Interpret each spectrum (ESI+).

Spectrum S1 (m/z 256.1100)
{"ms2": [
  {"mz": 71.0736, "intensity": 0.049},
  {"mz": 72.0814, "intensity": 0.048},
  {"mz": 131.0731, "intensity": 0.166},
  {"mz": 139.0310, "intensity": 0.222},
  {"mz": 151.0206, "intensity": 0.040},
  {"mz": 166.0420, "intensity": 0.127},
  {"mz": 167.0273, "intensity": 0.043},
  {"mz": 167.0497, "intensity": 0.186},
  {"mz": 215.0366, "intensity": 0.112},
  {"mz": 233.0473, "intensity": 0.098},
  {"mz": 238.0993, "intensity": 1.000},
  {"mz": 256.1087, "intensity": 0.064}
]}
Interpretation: [M+H]+ of Radafaxine (C13H18ClNO2); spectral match. CC1NC(C)(C)COC1(O)c1cccc(Cl)c1 Regioisomers cannot be ruled out by MS2. Retention time: 2.9 min.
Peak assignments: 72.0814 C4H10N+; 131.0731 C9H9N+•; 139.0310 C8H8Cl+; 166.0420 C9H9ClN+; 167.0497 C9H10ClN+•; 238.0993 C13H17ClNO+; 256.1087 C13H19ClNO2+ (precursor)

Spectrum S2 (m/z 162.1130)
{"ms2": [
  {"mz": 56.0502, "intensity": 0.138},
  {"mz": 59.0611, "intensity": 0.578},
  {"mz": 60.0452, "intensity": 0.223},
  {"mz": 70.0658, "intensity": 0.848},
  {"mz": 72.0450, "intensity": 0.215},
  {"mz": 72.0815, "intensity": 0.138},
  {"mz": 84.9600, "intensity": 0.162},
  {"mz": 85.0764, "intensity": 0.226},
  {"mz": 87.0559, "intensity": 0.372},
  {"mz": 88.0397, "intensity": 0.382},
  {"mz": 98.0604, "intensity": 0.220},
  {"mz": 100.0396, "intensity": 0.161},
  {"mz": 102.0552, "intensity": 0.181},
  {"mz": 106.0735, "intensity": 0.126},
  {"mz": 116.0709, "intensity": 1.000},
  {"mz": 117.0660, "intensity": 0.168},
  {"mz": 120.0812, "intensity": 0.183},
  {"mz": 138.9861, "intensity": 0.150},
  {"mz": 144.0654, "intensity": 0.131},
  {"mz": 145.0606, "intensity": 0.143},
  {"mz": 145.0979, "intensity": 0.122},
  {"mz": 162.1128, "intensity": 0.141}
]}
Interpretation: The ion is C7H16NO3+. Confidence 0.97. Retention time: 1.7 min.
Peak assignments: 56.0502 C3H6N+; 60.0452 C2H6NO+; 70.0658 C4H8N+; 72.0450 C3H6NO+; 72.0815 C4H10N+; 88.0397 C3H6NO2+; 98.0604 C5H8NO+; 100.0396 C4H6NO2+; 102.0552 C4H8NO2+; 116.0709 C5H10NO2+; 162.1128 C7H16NO3+ (precursor)

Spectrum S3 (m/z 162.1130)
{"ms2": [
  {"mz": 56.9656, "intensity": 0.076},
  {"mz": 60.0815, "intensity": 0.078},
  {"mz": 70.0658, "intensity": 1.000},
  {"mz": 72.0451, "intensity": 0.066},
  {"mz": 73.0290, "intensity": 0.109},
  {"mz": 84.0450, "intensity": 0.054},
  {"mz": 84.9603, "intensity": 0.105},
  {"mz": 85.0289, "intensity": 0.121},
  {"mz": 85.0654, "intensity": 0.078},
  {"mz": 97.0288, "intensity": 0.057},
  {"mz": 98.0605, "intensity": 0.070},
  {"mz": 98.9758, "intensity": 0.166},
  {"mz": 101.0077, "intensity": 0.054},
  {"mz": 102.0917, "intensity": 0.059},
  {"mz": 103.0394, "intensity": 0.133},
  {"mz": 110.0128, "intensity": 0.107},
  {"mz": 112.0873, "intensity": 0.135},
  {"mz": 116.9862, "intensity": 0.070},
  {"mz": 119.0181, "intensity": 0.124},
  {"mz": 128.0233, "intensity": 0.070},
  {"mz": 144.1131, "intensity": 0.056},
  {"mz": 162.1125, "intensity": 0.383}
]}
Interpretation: The ion is C7H16NO3+. Confidence 0.95. Retention time: 0.3 min.
Peak assignments: 60.0815 C3H10N+; 70.0658 C4H8N+; 72.0451 C3H6NO+; 73.0290 C3H5O2+; 84.0450 C4H6NO+; 85.0289 C4H5O2+; 85.0654 C5H9O+; 98.0605 C5H8NO+; 102.0917 C5H12NO+; 103.0394 C4H7O3+; 162.1125 C7H16NO3+ (precursor)

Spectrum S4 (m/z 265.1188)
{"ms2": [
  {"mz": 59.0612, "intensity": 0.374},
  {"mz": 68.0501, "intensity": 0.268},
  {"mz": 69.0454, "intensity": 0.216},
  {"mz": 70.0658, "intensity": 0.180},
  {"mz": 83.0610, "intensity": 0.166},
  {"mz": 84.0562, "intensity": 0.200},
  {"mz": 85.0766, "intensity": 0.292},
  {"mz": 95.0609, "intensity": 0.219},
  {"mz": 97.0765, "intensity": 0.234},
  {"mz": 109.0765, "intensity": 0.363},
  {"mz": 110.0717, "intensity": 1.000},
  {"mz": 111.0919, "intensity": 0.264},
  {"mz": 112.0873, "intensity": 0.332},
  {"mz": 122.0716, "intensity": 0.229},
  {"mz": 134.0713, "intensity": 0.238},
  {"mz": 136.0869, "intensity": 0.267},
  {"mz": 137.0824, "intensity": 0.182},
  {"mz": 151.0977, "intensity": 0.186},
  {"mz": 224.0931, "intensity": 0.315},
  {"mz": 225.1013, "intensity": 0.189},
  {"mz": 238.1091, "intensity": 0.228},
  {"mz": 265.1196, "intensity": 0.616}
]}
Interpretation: Formula only (level 4): C13H16N2O4, [M+H]+. Retention time: 12.1 min.
Peak assignments: 59.0612 C2H7N2+; 68.0501 C4H6N+; 69.0454 C3H5N2+; 70.0658 C4H8N+; 83.0610 C4H7N2+; 85.0766 C4H9N2+; 95.0609 C5H7N2+; 97.0765 C5H9N2+; 109.0765 C6H9N2+; 111.0919 C6H11N2+; 122.0716 C8H10O+•; 224.0931 C11H14NO4+; 225.1013 C11H15NO4+•; 238.1091 C12H16NO4+; 265.1196 C13H17N2O4+ (precursor)

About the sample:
Source given for the study: chemicals
Acquired on: Q Exactive Plus
Study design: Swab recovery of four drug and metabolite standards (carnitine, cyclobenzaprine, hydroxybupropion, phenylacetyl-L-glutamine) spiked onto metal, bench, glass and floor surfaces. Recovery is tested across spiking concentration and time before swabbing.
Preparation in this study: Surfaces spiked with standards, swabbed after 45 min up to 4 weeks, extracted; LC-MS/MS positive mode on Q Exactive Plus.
Sample: setting: Metal surface; time: 2880 min; dose: 0.0001 uM; material: hydroxybupropion
Title: Swabbing Project Massive Documents data
Tags: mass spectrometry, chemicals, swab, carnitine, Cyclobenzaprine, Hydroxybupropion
